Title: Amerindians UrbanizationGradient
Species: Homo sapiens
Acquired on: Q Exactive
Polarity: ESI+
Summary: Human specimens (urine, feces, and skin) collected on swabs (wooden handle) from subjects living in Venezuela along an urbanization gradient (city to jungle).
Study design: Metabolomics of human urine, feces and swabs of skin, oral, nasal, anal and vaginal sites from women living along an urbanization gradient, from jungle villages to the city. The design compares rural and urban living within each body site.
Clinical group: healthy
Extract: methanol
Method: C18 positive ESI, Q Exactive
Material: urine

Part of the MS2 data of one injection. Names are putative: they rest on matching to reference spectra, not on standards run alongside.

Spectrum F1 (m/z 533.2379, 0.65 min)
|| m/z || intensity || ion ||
|| 70.0655 || 100 || C4H8N+ ||
|| 72.0812 || 2 ||  ||
|| 86.0965 || 5 || C5H12N+ ||
|| 87.0554 || 6 || C3H7N2O+ ||
|| 99.0919 || 2 ||  ||
|| 115.0867 || 7 || C5H11N2O+ ||
|| 120.0811 || 10 || C8H10N+ ||
|| 130.0499 || 3 ||  ||
|| 132.0658 || 12 || C5H10NO3+ ||
|| 132.1019 || 3 ||  ||
|| 137.0461 || 2 ||  ||
|| 146.0273 || 8 || C5H8NO2S+ ||
|| 166.0862 || 2 ||  ||
|| 167.0813 || 6 || C8H11N2O2+ ||
|| 174.0222 || 3 ||  ||
|| 180.0881 || 8 || C7H10N5O+ ||
|| 184.0722 || 1 ||  ||
|| 187.1079 || 3 ||  ||
|| 191.0484 || 12 ||  ||
|| 207.1116 || 4 ||  ||
|| 212.0918 || 4 ||  ||
|| 229.1185 || 7 ||  ||
|| 246.1455 || 6 || C10H20N3O4+ ||
|| 279.1328 || 8 ||  ||
|| 281.1243 || 9 ||  ||
|| 282.1076 || 4 ||  ||
|| 288.0672 || 2 ||  ||
|| 288.1006 || 23 ||  ||
|| 298.1389 || 1 ||  ||
|| 402.1456 || 5 || C15H24N5O6S+ (C6H13NO2 lost) ||
|| 403.1286 || 2 ||  ||
|| 419.1609 || 1 ||  ||
|| 420.1556 || 1 ||  ||
|| 436.1857 || 5 ||  ||
|| 516.2125 || 2 ||  ||
|| 533.2403 || 21 || C21H37N6O8S+ (precursor) ||
What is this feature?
Ion C21H37N6O8S+, likely [M+H]+ of C21H36N6O8S; structure open. Class: Polypeptides.

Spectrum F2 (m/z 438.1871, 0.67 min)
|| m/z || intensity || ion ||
|| 70.0655 || 10 || C4H8N+ ||
|| 85.0287 || 7 || C4H5O2+ ||
|| 99.0554 || 12 || C4H7N2O+ ||
|| 114.0662 || 6 || C4H8N3O+ ||
|| 126.0552 || 6 || C6H8NO2+ ||
|| 130.0653 || 23 || C9H8N+ ||
|| 132.0809 || 10 || C9H10N+ ||
|| 144.0809 || 55 || C10H10N+ ||
|| 145.0606 || 6 || C5H9N2O3+ ||
|| 156.0810 || 89 || C11H10N+ ||
|| 157.0610 || 6 || C6H9N2O3+ ||
|| 159.0921 || 9 || C10H11N2+ ||
|| 168.0808 || 18 || C12H10N+ ||
|| 170.0603 || 9 || C11H8NO+ ||
|| 172.0757 || 6 || C11H10NO+ ||
|| 174.0917 || 7 || C11H12NO+ ||
|| 183.0918 || 76 || C12H11N2+ ||
|| 184.0759 || 27 || C12H10NO+ ||
|| 186.0911 || 7 || C12H12NO+ ||
|| 198.0911 || 7 || C13H12NO+ ||
|| 210.0919 || 10 || C14H12NO+ ||
|| 212.0704 || 12 || C13H10NO2+ ||
|| 222.0916 || 6 || C15H12NO+ ||
|| 225.1024 || 11 || C14H13N2O+ ||
|| 240.1020 || 10 || C15H14NO2+ (C5H14N2O6 lost) ||
|| 258.1123 || 28 || C15H16NO3+ (C5H12N2O5 lost) ||
|| 259.1078 || 28 || C14H15N2O3+ (C6H13NO5 lost) ||
|| 261.1235 || 15 || C14H17N2O3+ (C6H11NO5 lost) ||
|| 276.1223 || 26 || C15H18NO4+ (C5H10N2O4 lost) ||
|| 294.1334 || 18 || C15H20NO5+ (C5H8N2O3 lost) ||
|| 300.1339 || 100 || C16H18N3O3+ (C4H10O5 lost) ||
|| 318.1446 || 7 || C16H20N3O4+ (C4H8O4 lost) ||
|| 342.1448 || 14 || C18H20N3O4+ (C2H8O4 lost) ||
|| 402.1653 || 11 || C20H24N3O6+ (2 H2O lost) ||
|| 403.1487 || 7 || C20H23N2O7+ (H2O + NH3 lost) ||
|| 438.1875 || 23 || C20H28N3O8+ (precursor) ||
Identity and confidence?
Ion C20H28N3O8+, likely [M+H]+ of C20H27N3O8; structure open.

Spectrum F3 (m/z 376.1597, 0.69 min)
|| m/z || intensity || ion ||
|| 70.0655 || 1 ||  ||
|| 84.0445 || 1 ||  ||
|| 85.0286 || 5 || C4H5O2+ ||
|| 86.0966 || 10 ||  ||
|| 97.0284 || 2 ||  ||
|| 100.0758 || 2 ||  ||
|| 102.0551 || 1 ||  ||
|| 107.0492 || 100 || C7H7O+ ||
|| 108.0525 || 3 ||  ||
|| 113.0235 || 2 ||  ||
|| 121.0652 || 1 ||  ||
|| 130.0502 || 1 ||  ||
|| 131.0339 || 2 ||  ||
|| 137.0600 || 3 ||  ||
|| 141.0183 || 16 || C6H5O4+ ||
|| 147.0807 || 3 ||  ||
|| 148.0603 || 4 ||  ||
|| 149.0601 || 2 ||  ||
|| 155.1182 || 1 ||  ||
|| 159.0291 || 4 ||  ||
|| 165.0546 || 1 ||  ||
|| 165.0912 || 10 || C10H13O2+ ||
|| 166.0502 || 1 ||  ||
|| 169.1340 || 1 ||  ||
|| 183.0654 || 2 ||  ||
|| 200.1282 || 2 ||  ||
|| 201.1234 || 14 ||  ||
|| 229.1186 || 2 ||  ||
Best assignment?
Ion C16H26NO9+, likely [M+NH4]+ of C16H22O9; structure open.

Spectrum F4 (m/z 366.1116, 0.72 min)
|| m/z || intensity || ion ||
|| 70.0655 || 11 || C4H8N+ ||
|| 86.0061 || 2 || C3H4NS+ ||
|| 100.0754 || 3 ||  ||
|| 110.0713 || 5 ||  ||
|| 114.0009 || 100 || C4H4NOS+ ||
|| 114.0372 || 3 ||  ||
|| 115.0043 || 2 ||  ||
|| 122.0601 || 2 || C7H8NO+ ||
|| 134.0601 || 16 || C8H8NO+ ||
|| 137.0056 || 4 || C7H5OS+ ||
|| 160.0428 || 11 || C6H10NO2S+ ||
|| 162.0555 || 2 || C9H8NO2+ ||
|| 165.0660 || 5 || C8H9N2O2+ ||
|| 173.0808 || 2 ||  ||
|| 178.0325 || 2 || C9H8NOS+ (C7H12N2O4 lost) ||
|| 180.0482 || 5 || C9H10NOS+ (C7H10N2O4 lost) ||
|| 182.0814 || 2 ||  ||
|| 190.0484 || 5 ||  ||
|| 190.0847 || 2 ||  ||
|| 191.0818 || 2 ||  ||
|| 193.0606 || 2 || C9H9N2O3+ (C7H11NO2S lost) ||
|| 207.1111 || 2 ||  ||
|| 208.0431 || 16 || C10H10NO2S+ (C6H10N2O3 lost) ||
|| 211.0717 || 6 || C9H11N2O4+ (C7H9NOS lost) ||
|| 221.1035 || 5 ||  ||
|| 226.0391 || 2 ||  ||
|| 229.0975 || 2 ||  ||
|| 230.0819 || 3 ||  ||
|| 234.0226 || 4 || C11H8NO3S+ (C5H12N2O2 lost) ||
|| 235.0828 || 7 ||  ||
|| 241.0870 || 2 ||  ||
|| 249.0981 || 6 ||  ||
|| 263.0126 || 2 ||  ||
|| 270.0285 || 2 ||  ||
|| 321.0912 || 2 || C15H17N2O4S+ (CH3NO lost) ||
|| 349.0880 || 4 ||  ||
Identity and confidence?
C16H19N3O5S, [M+H]+: Amoxicillin or an isomer (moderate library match). CC1(C)SC2C(NC(=O)C(N)c3ccc(O)cc3)C(=O)N2C1C(=O)O

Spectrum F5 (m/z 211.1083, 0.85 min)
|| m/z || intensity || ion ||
|| 68.0498 || 4 || C4H6N+ (C6H9NO3 lost) ||
|| 70.0655 || 100 || C4H8N+ (C6H7NO3 lost) ||
|| 72.0811 || 4 ||  ||
|| 81.0699 || 4 ||  ||
|| 82.0654 || 5 || C5H8N+ (C5H7NO3 lost) ||
|| 84.0811 || 3 ||  ||
|| 86.0965 || 3 ||  ||
|| 100.0758 || 3 ||  ||
|| 107.0493 || 5 || C7H7O+ (C3H8N2O2 lost) ||
|| 116.0707 || 23 || C5H10NO2+ (C5H5NO lost) ||
|| 120.0808 || 26 || C8H10N+ (C2H5NO3 lost) ||
|| 121.0285 || 11 || C7H5O2+ (C3H10N2O lost) ||
|| 124.0760 || 5 || C7H10NO+ (C3H5NO2 lost) ||
|| 132.0444 || 7 || C8H6NO+ (C2H9NO2 lost) ||
|| 133.1013 || 3 ||  ||
|| 135.0441 || 8 || C8H7O2+ (C2H8N2O lost) ||
|| 137.0601 || 3 ||  ||
|| 141.1020 || 6 || C7H13N2O+ (C3H2O2 lost) ||
|| 147.0917 || 36 || C9H11N2+ (CH2O2 + H2O lost) ||
|| 148.0757 || 9 || C9H10NO+ (CH5NO2 lost) ||
|| 151.0754 || 3 ||  ||
|| 151.0866 || 3 ||  ||
|| 152.0703 || 3 ||  ||
|| 154.0612 || 7 ||  ||
|| 155.1177 || 3 ||  ||
|| 165.1023 || 10 || C9H13N2O+ (CH2O2 lost) ||
|| 166.0860 || 12 || C9H12NO2+ (CH3NO lost) ||
|| 169.0972 || 26 || C8H13N2O2+ (C2H2O lost) ||
|| 183.1129 || 12 || C9H15N2O2+ (CO lost) ||
|| 183.1486 || 3 ||  ||
|| 189.0431 || 3 ||  ||
|| 192.1012 || 6 ||  ||
|| 193.0986 || 5 ||  ||
|| 194.0810 || 5 || C10H12NO3+ (NH3 lost) ||
|| 194.1181 || 3 ||  ||
|| 211.1078 || 59 || C10H15N2O3+ (precursor) ||
What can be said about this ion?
Ion C10H15N2O3+, likely [M+H]+ of C10H14N2O3; structure open.

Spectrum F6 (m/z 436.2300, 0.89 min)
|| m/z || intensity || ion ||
|| 56.0500 || 2 ||  ||
|| 60.0449 || 14 || C2H6NO+ ||
|| 70.0656 || 1 ||  ||
|| 74.0604 || 36 || C3H8NO+ ||
|| 80.0495 || 1 ||  ||
|| 84.0445 || 25 || C4H6NO+ ||
|| 86.0600 || 2 ||  ||
|| 86.0965 || 8 || C5H12N+ ||
|| 96.0445 || 7 || C5H6NO+ ||
|| 97.0285 || 5 || C5H5O2+ ||
|| 98.0599 || 8 || C5H8NO+ ||
|| 100.0758 || 3 ||  ||
|| 107.0492 || 1 ||  ||
|| 108.0448 || 2 ||  ||
|| 110.0714 || 1 ||  ||
|| 114.0663 || 5 || C4H8N3O+ ||
|| 121.0283 || 4 || C7H5O2+ ||
|| 126.0550 || 100 || C6H8NO2+ ||
|| 127.0389 || 4 || C6H7O3+ ||
|| 129.0658 || 1 ||  ||
|| 130.0496 || 4 || C5H8NO3+ ||
|| 132.1020 || 11 || C6H14NO2+ ||
|| 138.0550 || 48 || C7H8NO2+ ||
|| 144.0656 || 47 || C6H10NO3+ ||
|| 149.0240 || 3 ||  ||
|| 168.0656 || 16 || C8H10NO3+ ||
|| 169.1336 || 2 ||  ||
|| 182.1177 || 5 || C10H16NO2+ ||
|| 186.0762 || 49 || C8H12NO4+ ||
|| 187.1443 || 10 || C9H19N2O2+ ||
|| 188.0706 || 12 || C11H10NO2+ ||
|| 204.0867 || 55 || C8H14NO5+ ||
|| 205.0964 || 4 ||  ||
|| 215.1392 || 7 || C10H19N2O3+ ||
|| 233.1497 || 66 || C10H21N2O4+ ||
|| 234.1530 || 3 ||  ||
Annotation?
Ion C18H34N3O9+, likely [M+H]+ of C18H33N3O9; structure open.
Structure candidates for C18H33N3O9 [M+H]+, most likely first: CC(=O)NC1C(OC(C)C(N)C(=O)NC(CC(C)C)C(=O)O)OC(CO)C(O)C1O (in silico): 0.10; CCC(C)C(NC(=O)C(N)C(C)OC1OC(CO)C(O)C(O)C1NC(C)=O)C(=O)O (in silico): 0.06; something else: 0.84

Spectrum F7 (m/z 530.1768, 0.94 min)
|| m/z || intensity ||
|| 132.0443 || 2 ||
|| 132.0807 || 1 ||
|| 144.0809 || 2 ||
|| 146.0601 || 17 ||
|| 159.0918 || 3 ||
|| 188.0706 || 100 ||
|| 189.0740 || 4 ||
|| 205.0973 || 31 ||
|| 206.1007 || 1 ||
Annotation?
Unassigned.

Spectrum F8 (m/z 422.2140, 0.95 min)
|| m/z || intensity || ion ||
|| 60.0449 || 20 || C2H6NO+ ||
|| 70.0655 || 31 || C4H8N+ ||
|| 84.0445 || 24 || C4H6NO+ ||
|| 85.0286 || 15 || C4H5O2+ ||
|| 86.0965 || 6 || C5H12N+ ||
|| 98.0599 || 7 || C5H8NO+ ||
|| 100.0757 || 100 || C5H10NO+ ||
|| 114.0660 || 12 || C4H8N3O+ ||
|| 116.0705 || 6 || C5H10NO2+ ||
|| 126.0550 || 90 || C6H8NO2+ ||
|| 129.1022 || 43 || C6H13N2O+ ||
|| 132.1021 || 15 || C6H14NO2+ ||
|| 138.0550 || 29 || C7H8NO2+ ||
|| 144.0656 || 28 || C6H10NO3+ ||
|| 146.0603 || 8 || C9H8NO+ ||
|| 168.0658 || 8 || C8H10NO3+ ||
|| 169.1336 || 10 || C9H17N2O+ ||
|| 173.1279 || 7 || C8H17N2O2+ ||
|| 181.0971 || 6 || C9H13N2O2+ ||
|| 186.0763 || 28 || C8H12NO4+ ||
|| 188.0706 || 48 || C11H10NO2+ ||
|| 189.0745 || 5 ||  ||
|| 204.0869 || 35 || C8H14NO5+ ||
|| 205.0971 || 14 || C11H13N2O2+ ||
|| 209.0923 || 5 || C10H13N2O3+ ||
|| 213.1235 || 23 || C10H17N2O3+ ||
|| 219.1341 || 26 || C9H19N2O4+ ||
|| 262.0931 || 13 || C10H16NO7+ (C7H16N2O2 lost) ||
|| 274.0923 || 10 || C11H16NO7+ (C6H16N2O2 lost) ||
|| 288.1093 || 6 || C12H18NO7+ (C5H14N2O2 lost) ||
|| 291.1199 || 24 || C11H19N2O7+ (C6H13NO2 lost) ||
|| 305.1353 || 7 || C12H21N2O7+ (C5H11NO2 lost) ||
|| 323.1459 || 7 || C12H23N2O8+ (C5H9NO lost) ||
|| 390.1886 || 61 || C16H28N3O8+ (CH4O lost) ||
|| 404.2051 || 17 || C17H30N3O8+ (H2O lost) ||
|| 422.2132 || 45 || C17H32N3O9+ (precursor) ||
What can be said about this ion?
Ion C17H32N3O9+, likely [M+H]+ of C17H31N3O9; structure open.
Structure candidates for C17H31N3O9 [M+H]+, most likely first: CC(=O)NC1C(OCC(N)C(=O)NC(CC(C)C)C(=O)O)OC(CO)C(O)C1O (in silico): 0.06; CCC(C)C(NC(=O)C(N)COC1OC(CO)C(O)C(O)C1NC(C)=O)C(=O)O (in silico): 0.04; something else: 0.90

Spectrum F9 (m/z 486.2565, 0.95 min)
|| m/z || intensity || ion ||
|| 70.0654 || 1 ||  ||
|| 72.0810 || 4 ||  ||
|| 84.0446 || 10 || C4H6NO+ ||
|| 84.0809 || 37 || C5H10N+ ||
|| 86.0964 || 2 ||  ||
|| 100.0759 || 1 ||  ||
|| 101.1075 || 3 ||  ||
|| 102.0551 || 2 ||  ||
|| 106.0501 || 2 ||  ||
|| 112.0507 || 1 ||  ||
|| 120.0810 || 2 ||  ||
|| 129.0656 || 2 ||  ||
|| 129.1022 || 100 || C6H13N2O+ ||
|| 130.0499 || 10 || C5H8NO3+ ||
|| 130.0863 || 3 ||  ||
|| 130.1056 || 2 ||  ||
|| 131.0534 || 2 ||  ||
|| 139.0865 || 1 ||  ||
|| 146.0597 || 2 ||  ||
|| 147.1128 || 5 || C6H15N2O2+ ||
|| 152.0708 || 2 ||  ||
|| 188.0707 || 13 || C11H10NO2+ ||
|| 189.0737 || 2 ||  ||
|| 195.0765 || 3 ||  ||
|| 205.0968 || 2 ||  ||
|| 213.0873 || 1 ||  ||
|| 229.1546 || 4 ||  ||
|| 240.1347 || 6 || C11H18N3O3+ ||
|| 246.1811 || 8 || C11H24N3O3+ ||
|| 281.1124 || 4 ||  ||
|| 282.1160 || 2 ||  ||
|| 369.1776 || 2 ||  ||
|| 387.1877 || 6 || C16H27N4O7+ (C5H9NO lost) ||
|| 468.2453 || 2 ||  ||
|| 486.2556 || 32 || C21H36N5O8+ (precursor) ||
What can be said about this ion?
The ion is C21H36N5O8+.

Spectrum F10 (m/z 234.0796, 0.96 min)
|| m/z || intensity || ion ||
|| 58.9955 || 6 || C2H3S+ (C7H13NO4 lost) ||
|| 62.0605 || 2 ||  ||
|| 70.0291 || 2 ||  ||
|| 71.0495 || 2 ||  ||
|| 74.0239 || 4 ||  ||
|| 76.0218 || 3 ||  ||
|| 81.0701 || 3 ||  ||
|| 83.0493 || 2 ||  ||
|| 84.0809 || 27 || C5H10N+ (C4H6O4S lost) ||
|| 85.0286 || 4 ||  ||
|| 86.9901 || 8 || C3H3OS+ (C6H13NO3 lost) ||
|| 88.0394 || 15 || C3H6NO2+ (C6H10O2S lost) ||
|| 90.0551 || 11 || C3H8NO2+ (C6H8O2S lost) ||
|| 100.0213 || 2 ||  ||
|| 103.0215 || 2 ||  ||
|| 105.0006 || 11 || C3H5O2S+ (C6H11NO2 lost) ||
|| 107.0493 || 2 ||  ||
|| 109.0648 || 4 ||  ||
|| 116.0343 || 2 ||  ||
|| 118.0320 || 2 ||  ||
|| 120.0810 || 2 ||  ||
|| 122.0271 || 13 || C3H8NO2S+ (C6H8O2 lost) ||
|| 130.0498 || 2 ||  ||
|| 130.0863 || 25 || C6H12NO2+ (C3H4O2S lost) ||
|| 137.0599 || 4 ||  ||
|| 142.0686 || 15 || C7H12NS+ (C2H4O4 lost) ||
|| 146.0269 || 2 ||  ||
|| 164.0378 || 5 || C5H10NO3S+ (C4H6O lost) ||
|| 170.0638 || 2 ||  ||
|| 188.0740 || 100 || C8H14NO2S+ (CH2O2 lost) ||
|| 189.0774 || 3 ||  ||
|| 197.1364 || 2 ||  ||
|| 198.1126 || 6 ||  ||
|| 216.0695 || 2 ||  ||
|| 216.1237 || 5 ||  ||
|| 234.0791 || 11 || C9H16NO4S+ (precursor) ||
Annotation?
Ion C9H16NO4S+, likely [M+H]+ of C9H15NO4S; structure open. Class: Carboxylic acids and derivatives.
Structure candidates for C9H15NO4S [M+H]+, most likely first: O=C(O)C(CS)NC1(C(=O)O)CCCC1 (in silico): 0.14; something else: 0.86

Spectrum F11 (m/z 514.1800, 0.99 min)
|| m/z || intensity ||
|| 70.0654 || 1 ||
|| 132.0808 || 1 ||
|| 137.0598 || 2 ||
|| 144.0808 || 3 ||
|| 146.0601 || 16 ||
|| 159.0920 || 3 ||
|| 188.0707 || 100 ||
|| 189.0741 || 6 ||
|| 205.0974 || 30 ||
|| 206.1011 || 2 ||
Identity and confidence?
Not annotated.

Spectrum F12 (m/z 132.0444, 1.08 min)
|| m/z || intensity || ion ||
|| 56.9653 || 3 ||  ||
|| 71.0494 || 1 ||  ||
|| 72.9375 || 4 ||  ||
|| 79.0183 || 1 ||  ||
|| 86.0603 || 1 ||  ||
|| 86.0965 || 3 ||  ||
|| 88.0234 || 1 ||  ||
|| 90.0550 || 1 ||  ||
|| 90.9477 || 2 ||  ||
|| 95.0492 || 2 ||  ||
|| 97.9912 || 1 ||  ||
|| 103.0543 || 1 ||  ||
|| 104.0495 || 18 || C7H6N+ (CO lost) ||
|| 105.0531 || 1 ||  ||
|| 105.0697 || 1 ||  ||
|| 109.0288 || 1 ||  ||
|| 110.0124 || 1 ||  ||
|| 111.0204 || 1 ||  ||
|| 113.9637 || 3 ||  ||
|| 115.0548 || 1 ||  ||
|| 117.0573 || 2 ||  ||
|| 119.0180 || 1 ||  ||
|| 122.0194 || 1 ||  ||
|| 123.0202 || 1 ||  ||
|| 132.0445 || 100 || C8H6NO+ (precursor) ||
What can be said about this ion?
The ion is C8H6NO+. Another ion of the same compound would help confirm this.
